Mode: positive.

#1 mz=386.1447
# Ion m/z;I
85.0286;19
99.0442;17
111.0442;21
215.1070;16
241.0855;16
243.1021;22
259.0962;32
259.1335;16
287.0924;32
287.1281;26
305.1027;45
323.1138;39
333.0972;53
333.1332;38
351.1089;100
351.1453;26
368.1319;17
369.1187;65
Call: Assigned ions: 369.1187 C17H21O9+, 351.1089 C17H19O8+, 333.0972 C17H17O7+, 305.1027 C16H17O6+. Composition C17H24NO9+; not identified further. RT = 200 s

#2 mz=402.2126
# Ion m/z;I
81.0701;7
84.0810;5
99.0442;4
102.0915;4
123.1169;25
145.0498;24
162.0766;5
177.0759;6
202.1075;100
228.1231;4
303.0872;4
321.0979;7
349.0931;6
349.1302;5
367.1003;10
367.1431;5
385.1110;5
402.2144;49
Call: Peaks explained: 202.1075 C9H16NO4+, 123.1169 C9H15+. Likely formula C19H31NO8 ([M+H]+, ion C19H32NO8+). Likely class: Carboxylic acids and derivatives. RT = 202 s.
Chance of each structure for C19H31NO8 [M+H]+: CC1(C)CC(OC(=O)CCC(=O)O)CC(C)(C)N1CCOC(=O)CCC(=O)O (in silico): 0.22; something else: 0.78

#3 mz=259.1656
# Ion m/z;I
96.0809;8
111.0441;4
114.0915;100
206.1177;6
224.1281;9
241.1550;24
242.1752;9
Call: Fragments: 241.1550 C12H21N2O3+, 224.1281 C12H18NO3+, 114.0915 C6H12NO+, 96.0809 C6H10N+. Likely formula C12H22N2O4 ([M+H]+, ion C12H23N2O4+). Likely class: Fatty Acyls. RT = 205 s.
Chance of each structure for C12H22N2O4 [M+H]+: NC(=O)CCCCCNC(=O)CCCCC(=O)O (in silico): 0.15; something else: 0.85

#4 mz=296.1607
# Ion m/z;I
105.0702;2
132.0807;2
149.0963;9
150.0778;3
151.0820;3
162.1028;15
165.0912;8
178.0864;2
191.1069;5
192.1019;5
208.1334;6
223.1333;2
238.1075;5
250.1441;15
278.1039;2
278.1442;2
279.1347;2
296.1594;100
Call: Best ion formula, uncertain: C14H22N3O4+. RT = 217 s

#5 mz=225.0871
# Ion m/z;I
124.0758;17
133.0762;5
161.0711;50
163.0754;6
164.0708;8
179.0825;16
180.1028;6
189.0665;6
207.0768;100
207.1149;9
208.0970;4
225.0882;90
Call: Assigned ions: 207.0768 C10H11N2O3+, 179.0825 C9H11N2O2+, 161.0711 C9H9N2O+, 124.0758 C7H10NO+. Likely formula C10H12N2O4 ([M+H]+, ion C10H13N2O4+). RT = 218 s

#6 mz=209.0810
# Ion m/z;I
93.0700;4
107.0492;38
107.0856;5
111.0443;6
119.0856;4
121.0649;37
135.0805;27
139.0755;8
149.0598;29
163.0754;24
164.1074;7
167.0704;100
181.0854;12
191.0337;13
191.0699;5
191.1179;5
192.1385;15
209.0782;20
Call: Main product ions: 167.0704 C9H11O3+, 163.0754 C10H11O2+, 149.0598 C9H9O2+, 135.0805 C9H11O+, 121.0649 C8H9O+, 107.0492 C7H7O+. Composition C11H13O4+; not identified further. RT = 228 s

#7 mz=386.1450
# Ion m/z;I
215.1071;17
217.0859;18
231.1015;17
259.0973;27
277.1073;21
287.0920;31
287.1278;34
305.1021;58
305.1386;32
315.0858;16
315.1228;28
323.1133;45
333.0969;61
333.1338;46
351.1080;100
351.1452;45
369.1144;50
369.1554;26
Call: Fragments: 351.1080 C17H19O8+, 333.0969 C17H17O7+, 305.1021 C16H17O6+. Likely formula C17H20O9 ([M+NH4]+, ion C17H24NO9+). RT = 230 s

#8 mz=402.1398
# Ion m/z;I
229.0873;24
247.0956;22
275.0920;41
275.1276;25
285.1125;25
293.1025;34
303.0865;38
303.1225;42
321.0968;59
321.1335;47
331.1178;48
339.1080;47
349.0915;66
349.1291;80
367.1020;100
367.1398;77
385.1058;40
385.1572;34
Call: Main product ions: 367.1020 C17H19O9+, 349.0915 C17H17O8+, 339.1080 C16H19O8+, 321.0968 C16H17O7+, 303.0865 C16H15O6+, 275.0920 C15H15O5+. Likely formula C17H20O10 ([M+NH4]+, ion C17H24NO10+). RT = 232 s

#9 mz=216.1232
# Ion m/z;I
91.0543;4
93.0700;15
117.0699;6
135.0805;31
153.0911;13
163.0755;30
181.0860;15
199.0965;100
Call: Assigned ions: 199.0965 C10H15O4+, 181.0860 C10H13O3+, 163.0755 C10H11O2+, 153.0911 C9H13O2+, 135.0805 C9H11O+, 93.0700 C7H9+. Level 3: related to the [M+NH4]+ ion of Isolactarorufin, CC1(C)CC2C(C1)C(C)(O)C13CC1(COC3=O)C2O, with -C5H8 (-68.0626 Da). Ion C10H18NO4+, neutral C10H14O4. The scaffold is a hypothesis. RT = 237 s

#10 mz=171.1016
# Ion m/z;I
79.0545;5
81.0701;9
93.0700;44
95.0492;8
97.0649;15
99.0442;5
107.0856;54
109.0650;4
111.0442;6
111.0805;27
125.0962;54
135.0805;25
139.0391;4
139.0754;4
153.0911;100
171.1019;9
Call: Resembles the [M+H]+ spectrum of Terrein (CC=CC1=CC(=O)C(O)C1O, m/z 155.0703); the precursor differs by +CH4. So [M+H]+ of C9H14O3. The link is tentative. RT = 238 s

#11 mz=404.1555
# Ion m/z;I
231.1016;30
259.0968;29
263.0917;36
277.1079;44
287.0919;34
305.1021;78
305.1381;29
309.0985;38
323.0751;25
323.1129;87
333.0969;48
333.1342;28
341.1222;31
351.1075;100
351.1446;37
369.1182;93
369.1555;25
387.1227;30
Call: Peaks explained: 369.1182 C17H21O9+, 351.1075 C17H19O8+, 323.1129 C16H19O7+. Likely formula C17H22O10 ([M+NH4]+, ion C17H26NO10+). RT = 240 s

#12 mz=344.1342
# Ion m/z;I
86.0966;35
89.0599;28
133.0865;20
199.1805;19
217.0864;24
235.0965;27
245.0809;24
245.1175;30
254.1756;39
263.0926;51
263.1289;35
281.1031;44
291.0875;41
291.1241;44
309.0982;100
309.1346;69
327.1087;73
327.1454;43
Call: Fragment formulas: 327.1087 C15H19O8+, 309.0982 C15H17O7+, 291.0875 C15H15O6+, 281.1031 C14H17O6+, 263.0926 C14H15O5+, 89.0599 C4H9O2+. Composition C15H22NO8+; not identified further. RT = 241 s

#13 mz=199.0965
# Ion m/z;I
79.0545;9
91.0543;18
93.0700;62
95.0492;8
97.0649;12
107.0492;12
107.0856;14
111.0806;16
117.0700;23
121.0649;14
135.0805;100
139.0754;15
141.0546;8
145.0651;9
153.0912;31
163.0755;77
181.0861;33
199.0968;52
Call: Assigned ions: 181.0861 C10H13O3+, 163.0755 C10H11O2+, 135.0805 C9H11O+, 93.0700 C7H9+. Level 3: related to the [M+H]+ ion of Alyxialactone, CC1C(O)CC2C(CO)C(=O)OCC12, with -H2 (-2.0157 Da). So [M+H]+ of C10H14O4. Treat the relationship as a lead only. RT = 243 s

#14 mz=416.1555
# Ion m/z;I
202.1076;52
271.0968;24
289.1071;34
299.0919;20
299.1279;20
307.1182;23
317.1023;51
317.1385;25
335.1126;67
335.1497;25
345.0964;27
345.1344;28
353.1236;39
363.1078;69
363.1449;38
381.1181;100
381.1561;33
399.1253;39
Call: Peaks explained: 381.1181 C18H21O9+, 363.1078 C18H19O8+, 335.1126 C17H19O7+, 202.1076 C9H16NO4+. Composition C18H26NO10+; not identified further. RT = 245 s

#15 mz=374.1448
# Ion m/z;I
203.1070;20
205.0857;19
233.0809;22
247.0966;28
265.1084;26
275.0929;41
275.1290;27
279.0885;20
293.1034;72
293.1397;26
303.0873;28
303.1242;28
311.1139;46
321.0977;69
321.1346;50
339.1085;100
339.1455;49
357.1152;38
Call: Fragments: 339.1085 C16H19O8+, 321.0977 C16H17O7+, 303.0873 C16H15O6+. Likely formula C16H20O9 ([M+NH4]+, ion C16H24NO9+). RT = 246 s

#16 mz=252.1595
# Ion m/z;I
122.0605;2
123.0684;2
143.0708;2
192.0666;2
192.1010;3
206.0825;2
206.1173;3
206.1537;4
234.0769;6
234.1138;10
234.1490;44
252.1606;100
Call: Fragment formulas: 234.1490 C14H20NO2+, 206.1537 C13H20NO+, 206.1173 C12H16NO2+, 122.0605 C7H8NO+. Composition C14H22NO3+; not identified further. RT = 259 s

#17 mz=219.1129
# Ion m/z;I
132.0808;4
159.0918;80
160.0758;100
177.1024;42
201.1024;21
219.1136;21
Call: Main product ions: 201.1024 C12H13N2O+, 177.1024 C10H13N2O+, 160.0758 C10H10NO+, 159.0918 C10H11N2+, 132.0808 C9H10N+. Likely formula C12H14N2O2 ([M+H]+, ion C12H15N2O2+). Likely class: Indoles and derivatives. RT = 262 s.
Chance of each structure for C12H14N2O2 [M+H]+: N-Acetylserotonin, CC(=O)NCCc1c[nH]c2ccc(O)cc12: 0.11; 3a-acetoxyl-1,2,3,3a,8,8a-hexahydropyrrolo-[2,3-b]indol, CC(=O)OC12CCNC1Nc1ccccc12: 0.03; something else: 0.86

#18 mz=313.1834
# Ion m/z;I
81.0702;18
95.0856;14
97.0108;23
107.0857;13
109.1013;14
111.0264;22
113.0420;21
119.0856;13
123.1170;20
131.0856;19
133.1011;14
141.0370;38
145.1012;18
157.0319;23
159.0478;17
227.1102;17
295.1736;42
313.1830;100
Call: Main product ions: 295.1736 C17H27O2S+, 157.0319 C7H9O2S+, 141.0370 C7H9OS+. Best ion formula, uncertain: C17H29O3S+. RT = 263 s

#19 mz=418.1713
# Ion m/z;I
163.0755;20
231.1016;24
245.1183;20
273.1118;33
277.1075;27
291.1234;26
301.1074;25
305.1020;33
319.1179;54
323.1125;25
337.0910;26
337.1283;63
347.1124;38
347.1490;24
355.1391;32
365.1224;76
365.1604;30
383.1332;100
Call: Fragments: 383.1332 C18H23O9+, 365.1224 C18H21O8+. Likely formula C18H24O10 ([M+NH4]+, ion C18H28NO10+). RT = 269 s

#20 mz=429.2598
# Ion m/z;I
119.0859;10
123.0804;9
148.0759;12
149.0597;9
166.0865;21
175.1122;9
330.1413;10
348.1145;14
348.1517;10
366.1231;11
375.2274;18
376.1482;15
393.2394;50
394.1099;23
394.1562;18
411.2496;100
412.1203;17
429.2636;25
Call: Main product ions: 411.2496 C21H35N2O6+, 393.2394 C21H33N2O5+. Likely formula C21H36N2O7 ([M+H]+, ion C21H37N2O7+). RT = 272 s

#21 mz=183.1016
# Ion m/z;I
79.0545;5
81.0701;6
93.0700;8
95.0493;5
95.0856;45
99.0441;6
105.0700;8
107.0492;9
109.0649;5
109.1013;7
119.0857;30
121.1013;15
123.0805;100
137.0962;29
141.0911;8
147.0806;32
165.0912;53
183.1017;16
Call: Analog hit: a known compound | COc1ccc(OC)c(CCN)c1 | [M+H]+ | delta +0.9840 | +O -HN. That gives C10H14O3 ([M+H]+). The formula is firmer than the structure. RT = 286 s

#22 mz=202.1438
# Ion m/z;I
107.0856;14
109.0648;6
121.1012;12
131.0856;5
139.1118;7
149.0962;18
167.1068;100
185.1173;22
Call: Fragment formulas: 185.1173 C10H17O3+, 167.1068 C10H15O2+, 149.0962 C10H13O+, 107.0856 C8H11+. Level 3: related to the [M+NH4]+ ion of gamma-Octanolactone, CCCCC1CCC(=O)O1, with +C2H2O (+42.0106 Da). So [M+NH4]+ of C10H16O3. Treat the relationship as a lead only. RT = 303 s

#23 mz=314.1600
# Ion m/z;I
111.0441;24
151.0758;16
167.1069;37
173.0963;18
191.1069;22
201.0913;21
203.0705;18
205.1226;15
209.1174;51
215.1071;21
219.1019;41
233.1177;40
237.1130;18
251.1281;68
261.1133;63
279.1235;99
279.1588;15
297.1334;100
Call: Composition C15H24NO6+; not identified further. RT = 304 s

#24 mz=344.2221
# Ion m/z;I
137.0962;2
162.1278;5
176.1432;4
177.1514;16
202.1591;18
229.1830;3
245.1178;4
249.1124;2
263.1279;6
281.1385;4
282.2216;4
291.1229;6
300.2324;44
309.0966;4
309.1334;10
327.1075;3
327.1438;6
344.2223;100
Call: Assigned ions: 300.2324 C20H30NO+, 202.1591 C14H20N+, 176.1432 C12H18N+, 162.1278 C11H16N+. Composition C21H30NO3+; not identified further. RT = 310 s

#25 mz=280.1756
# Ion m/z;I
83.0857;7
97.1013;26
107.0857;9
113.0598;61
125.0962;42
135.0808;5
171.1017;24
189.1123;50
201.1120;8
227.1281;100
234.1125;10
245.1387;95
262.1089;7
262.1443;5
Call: Fragments: 245.1387 C12H21O5+, 227.1281 C12H19O4+, 189.1123 C9H17O4+, 113.0598 C6H9O2+. Likely formula C12H22O6 ([M+NH4]+, ion C12H26NO6+). RT = 315 s

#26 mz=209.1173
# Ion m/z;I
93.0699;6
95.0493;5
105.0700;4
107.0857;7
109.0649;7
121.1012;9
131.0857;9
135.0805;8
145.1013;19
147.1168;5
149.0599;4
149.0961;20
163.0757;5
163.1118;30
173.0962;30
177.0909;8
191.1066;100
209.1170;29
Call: Fragments: 191.1066 C12H15O2+, 173.0962 C12H13O+, 163.1118 C11H15O+, 149.0961 C10H13O+, 145.1013 C11H13+, 131.0857 C10H11+. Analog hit: Loliolide | CC1(C)CC(O)CC2(C)OC(=O)C=C12 | [M+H]+ | delta +12.0000 | +C. Likely C12H16O3, observed as [M+H]+. The scaffold is a hypothesis. RT = 321 s

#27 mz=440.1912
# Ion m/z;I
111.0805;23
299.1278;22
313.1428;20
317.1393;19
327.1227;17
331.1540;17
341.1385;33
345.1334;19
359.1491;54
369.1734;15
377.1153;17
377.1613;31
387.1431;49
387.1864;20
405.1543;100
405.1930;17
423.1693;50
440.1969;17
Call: Peaks explained: 405.1543 C21H25O8+, 387.1431 C21H23O7+, 359.1491 C20H23O6+, 341.1385 C20H21O5+. Likely formula C21H26O9 ([M+NH4]+, ion C21H30NO9+). RT = 325 s

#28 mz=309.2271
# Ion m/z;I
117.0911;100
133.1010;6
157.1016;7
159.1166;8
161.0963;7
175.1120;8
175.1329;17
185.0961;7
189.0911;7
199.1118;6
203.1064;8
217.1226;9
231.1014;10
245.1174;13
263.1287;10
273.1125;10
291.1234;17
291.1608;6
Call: Fragment formulas: 175.1329 C9H19O3+, 161.0963 C11H13O+, 159.1166 C12H15+, 157.1016 C12H13+, 133.1010 C10H13+, 117.0911 C6H13O2+. Likely formula C15H32O6 ([M+H]+, ion C15H33O6+). RT = 330 s

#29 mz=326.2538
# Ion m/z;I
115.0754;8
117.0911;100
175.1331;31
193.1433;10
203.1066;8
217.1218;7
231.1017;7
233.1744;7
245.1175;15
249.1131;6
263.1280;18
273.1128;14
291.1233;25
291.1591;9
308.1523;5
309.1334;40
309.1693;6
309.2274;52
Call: Peaks explained: 309.2274 C15H33O6+, 193.1433 C9H21O4+, 175.1331 C9H19O3+, 117.0911 C6H13O2+. Likely formula C15H32O6 ([M+NH4]+, ion C15H36NO6+). Likely class: Organooxygen compounds. RT = 335 s

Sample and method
Source given for the study: environmental samples
Preparation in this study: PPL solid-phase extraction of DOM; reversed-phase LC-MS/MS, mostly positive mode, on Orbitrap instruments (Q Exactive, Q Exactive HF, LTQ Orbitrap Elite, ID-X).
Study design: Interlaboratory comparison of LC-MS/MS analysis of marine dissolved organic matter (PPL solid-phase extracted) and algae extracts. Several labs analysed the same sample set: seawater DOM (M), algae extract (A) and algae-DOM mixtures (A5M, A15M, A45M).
Extract: PPL solid-phase extraction
Method: laboratory 1
Material: algae extract 45% in marine DOM
Dataset: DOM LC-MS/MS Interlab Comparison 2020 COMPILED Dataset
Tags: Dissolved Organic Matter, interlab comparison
